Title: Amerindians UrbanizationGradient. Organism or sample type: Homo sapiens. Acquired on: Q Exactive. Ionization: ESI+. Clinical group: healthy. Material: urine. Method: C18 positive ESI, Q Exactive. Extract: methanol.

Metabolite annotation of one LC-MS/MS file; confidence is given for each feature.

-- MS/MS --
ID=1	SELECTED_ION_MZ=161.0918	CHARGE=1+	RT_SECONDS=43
72.0811,100 [C4H10N+ (C2H3NO3 lost)] 118.0862,22 [C5H12NO2+ (HNCO lost)] 100.0757,14 [C5H10NO+ (CH3NO2 lost)]
105.0335,12 115.0867,10 [C5H11N2O+ (CH2O2 lost)] 57.0704,9 [C4H9+]
114.0914,7 55.0548,6 [C4H7+] 73.0844,3
118.0652,3 76.0396,2 [C2H6NO2+ (C4H7NO lost)] 84.9598,2
83.0493,2 [C5H7O+ (CH6N2O2 lost)] 56.9653,2 101.0597,2 [C5H9O2+ (CH4N2O lost)]
133.0318,2 90.0551,2 143.0162,2
Result: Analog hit: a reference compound | CCCC(NC(C)=O)C(=O)O | [M+H]+ | delta +0.9952 | +N -CH. (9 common, 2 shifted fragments) Ion C6H13N2O3+, neutral C6H12N2O3. The formula is firmer than the structure.

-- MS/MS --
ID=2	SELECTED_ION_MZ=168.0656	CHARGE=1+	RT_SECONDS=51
93.0335,100 [C6H5O+ (C2H5NO2 lost)] 168.0654,27 [C8H10NO3+ precursor] 84.9598,24
140.0705,24 [C7H10NO2+ (CO lost)] 107.0855,20 150.0912,19
65.0390,17 [C5H5+] 69.0702,16 [C5H9+ (C3HNO3 lost)] 93.0699,11 [C7H9+ (CHNO3 lost)]
109.0284,11 [C6H5O2+ (C2H5NO lost)] 109.0648,10 [C7H9O+ (CHNO2 lost)] 94.0288,9 [C5H4NO+ (C3H6O2 lost)]
121.1011,9 127.0390,9 [C6H7O3+ (C2H3N lost)] 111.0442,9 [C6H7O2+ (C2H3NO lost)]
122.0601,9 [C7H8NO+ (CH2O2 lost)] 81.0701,9 [C6H9+ (C2HNO3 lost)] 123.0803,9
Result: Ion C8H10NO3+, likely [M+H]+ of C8H9NO3; structure open. (p = 0.73)

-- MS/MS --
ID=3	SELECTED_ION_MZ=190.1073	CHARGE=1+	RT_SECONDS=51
76.0396,100 [C2H6NO2+] 69.0702,79 [C5H9+] 172.0968,16 [C8H14NO3+ (H2O lost)]
97.0648,15 [C6H9O+ (C2H7NO3 lost)] 129.0546,11 107.0491,6
162.0551,6 73.0651,5 111.0440,4
126.0913,4 [C7H12NO+ (CH2O2 + H2O lost)] 137.0597,4 135.0441,3
55.0184,3 [C3H3O+] 190.1072,2 [C8H16NO4+ precursor] 83.0492,2 [C5H7O+]
146.0601,2 79.0545,2 [C6H7+] 115.0754,2
Result: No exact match. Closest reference: 3-hydroxynonanoyl glycine, CCCCCCC(O)CC(=O)NCC(=O)O ([M+H]+ 232.1543), shifted by -42.0470 (-C3H6). 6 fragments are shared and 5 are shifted. Formula C8H15NO4, [M+H]+. The scaffold is a hypothesis.

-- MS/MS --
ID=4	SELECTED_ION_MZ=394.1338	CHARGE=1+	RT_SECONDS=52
179.0340,100 [C9H7O4+] 196.0605,95 [C9H10NO4+] 182.0449,89 [C8H8NO4+]
178.0499,86 [C9H8NO3+] 316.1023,70 [C13H18NO8+ (C2H6O3 lost)] 238.0712,56
219.1131,53 150.0551,45 [C8H8NO2+] 165.0912,44 [C10H13O2+]
358.1133,43 [C15H20NO9+ (2 H2O lost)] 298.0917,40 [C13H16NO7+ (C2H8O4 lost)] 376.1234,34 [C15H22NO10+ (H2O lost)]
256.0816,32 [C11H14NO6+] 151.0390,32 [C8H7O3+] 134.0600,29 [C8H8NO+]
136.0394,27 [C7H6NO2+] 136.0757,26 [C8H10NO+] 183.1013,25 [C10H15O3+]
Result: Ion C15H24NO11+, likely [M+H]+ of C15H23NO11; structure open. (p = 0.97).
Structure candidates for C15H23NO11 [M+H]+, most likely first: CC(=O)NC1C(O)CC(O)(C(=O)O)OC1C(OC(C)=O)C(O)COC(C)=O (24%) | CC(=O)NC1C(O)CC(O)(C(=O)O)OC1C(O)C(COC(C)=O)OC(C)=O (7%) | CC(=O)NC(C(O)CC(=O)C(=O)O)C(O)C(OC(C)=O)C(O)COC(C)=O (4%) | other (65%)

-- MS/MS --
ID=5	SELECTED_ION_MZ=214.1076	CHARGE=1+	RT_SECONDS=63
150.0906,100 [C9H12NO+ (CH2O2 + H2O lost)] 196.0968,88 [C10H14NO3+ (H2O lost)] 214.1075,25 [C10H16NO4+ precursor]
93.0699,23 [C7H9+] 142.1227,22 [C8H16NO+ (C2O3 lost)] 87.0441,21 [C4H7O2+]
178.0861,21 [C10H12NO2+ (2 H2O lost)] 168.1019,20 [C9H14NO2+ (CH2O2 lost)] 70.0655,18 [C4H8N+]
150.0075,18 151.0755,17 [C9H11O2+ (CH5NO2 lost)] 111.0804,16 [C7H11O+]
110.0600,13 [C6H8NO+] 86.0965,11 [C5H12N+] 97.0649,10 [C6H9O+]
137.0597,10 [C8H9O2+ (C2H7NO2 lost)] 155.0702,10 [C8H11O3+ (C2H5NO lost)] 122.0964,9 [C8H12N+ (C2H4O4 lost)]
Result: Ion C10H16NO4+, likely [M+H]+ of C10H15NO4; structure open. (p = 0.75)

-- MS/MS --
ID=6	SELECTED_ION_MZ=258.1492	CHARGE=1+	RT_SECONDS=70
258.1487,100 [C16H20NO2+ precursor] 84.0809,29 [C5H10N+] 196.1120,29 [C14H14N+ (C2H6O2 lost)]
240.1391,22 [C16H18NO+ (H2O lost)] 130.0862,21 [C6H12NO2+] 125.0961,17 [C8H13O+]
198.0914,15 [C13H12NO+ (C3H8O lost)] 182.0966,8 [C13H12N+ (C3H8O2 lost)] 184.0756,5 [C12H10NO+ (C4H10O lost)]
196.1698,5 200.1071,4 [C13H14NO+ (C3H6O lost)] 112.0504,4
194.0187,4 211.1006,4 186.0913,3 [C12H12NO+ (C4H8O lost)]
174.0920,3 [C11H12NO+ (C5H8O lost)] 211.1812,3 62.9822,3
Result: Ion formula probably C16H20NO2+. (p = 0.87)

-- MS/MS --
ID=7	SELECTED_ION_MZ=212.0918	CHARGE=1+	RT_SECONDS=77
137.0597,100 [C8H9O2+ (C2H5NO2 lost)] 137.0234,70 [C7H5O3+ (C3H9NO lost)] 109.0648,59 [C7H9O+]
154.0611,58 184.0968,56 [C9H14NO3+ (CO lost)] 81.0700,54 [C6H9+]
212.0889,45 155.0708,43 [C8H11O3+ (C2H3NO lost)] 166.0859,40 [C9H12NO2+ (CH2O2 lost)]
72.0811,30 [C4H10N+] 142.1227,28 76.0396,28 [C2H6NO2+]
81.0337,28 [C5H5O+] 95.0855,26 [C7H11+] 95.0491,25 [C6H7O+]
127.0754,24 [C7H11O2+ (C3H3NO2 lost)] 194.0802,24 [C10H12NO3+ (H2O lost)] 162.1127,20
Result: Composition C10H14NO4+; not identified further. (p = 1.00)

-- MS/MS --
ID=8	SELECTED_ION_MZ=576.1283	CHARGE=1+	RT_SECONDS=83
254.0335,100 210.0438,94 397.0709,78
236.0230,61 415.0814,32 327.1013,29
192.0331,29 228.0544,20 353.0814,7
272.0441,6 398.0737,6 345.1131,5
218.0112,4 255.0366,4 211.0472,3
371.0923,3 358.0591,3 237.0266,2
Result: Not annotated.

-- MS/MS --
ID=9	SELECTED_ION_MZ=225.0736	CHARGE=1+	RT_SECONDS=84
151.0391,100 [C8H7O3+ (CH7NaO2 lost)] 225.0734,34 [C9H14NaO5+ precursor] 179.0700,25
105.0336,19 [C7H5O+] 107.0491,14 [C7H7O+] 136.0756,13
109.0648,11 [C7H9O+] 85.0285,11 [C4H5O2+] 161.0963,11
113.0596,10 [C6H9O2+] 121.0648,10 [C8H9O+] 95.0490,9 [C6H7O+]
207.1368,8 178.0856,8 165.0907,8
137.0600,8 [C8H9O2+ (CH5NaO3 lost)] 119.0856,7 71.0495,7 [C4H7O+]
Result: Composition C9H14NaO5+; not identified further. This ion alone may not settle the call. (p = 0.97)

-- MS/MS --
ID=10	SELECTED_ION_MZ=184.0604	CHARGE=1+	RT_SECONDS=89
109.0284,100 [C6H5O2+ (C2H5NO2 lost)] 126.0913,15 138.0549,10 [C7H8NO2+ (CH2O2 lost)]
137.0598,5 109.0648,4 108.0448,4
125.1073,4 123.0804,3 110.0317,3
85.0285,3 166.0490,3 138.0910,3
165.0546,2 143.1179,2 137.0961,2
95.0856,2 166.0857,2 93.0699,2
Result: Ion C8H10NO4+, likely [M+H]+ of C8H9NO4; structure open. (p = 0.99)

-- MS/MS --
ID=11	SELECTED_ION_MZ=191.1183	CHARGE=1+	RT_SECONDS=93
130.0651,100 [C9H8N+ (C2H7NO lost)] 146.0600,34 [C9H8NO+ (C2H7N lost)] 174.0914,12 [C11H12NO+ (NH3 lost)]
162.0549,10 120.0808,7 [C8H10N+ (C3H5NO lost)] 132.0807,7 [C9H10N+ (C2H5NO lost)]
60.0448,5 [C2H6NO+] 163.0585,4 72.0810,4
131.0686,4 144.1019,3 144.0807,2
191.1180,1 [C11H15N2O+ precursor] 121.0842,1 95.0856,1
131.0847,1 137.0960,1
Result: Composition C11H15N2O+; not identified further. Likely class: Indoles and derivatives. (p = 0.99)

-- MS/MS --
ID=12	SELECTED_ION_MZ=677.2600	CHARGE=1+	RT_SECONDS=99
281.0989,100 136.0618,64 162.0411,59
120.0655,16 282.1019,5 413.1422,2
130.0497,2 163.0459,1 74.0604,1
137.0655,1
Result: Not annotated.
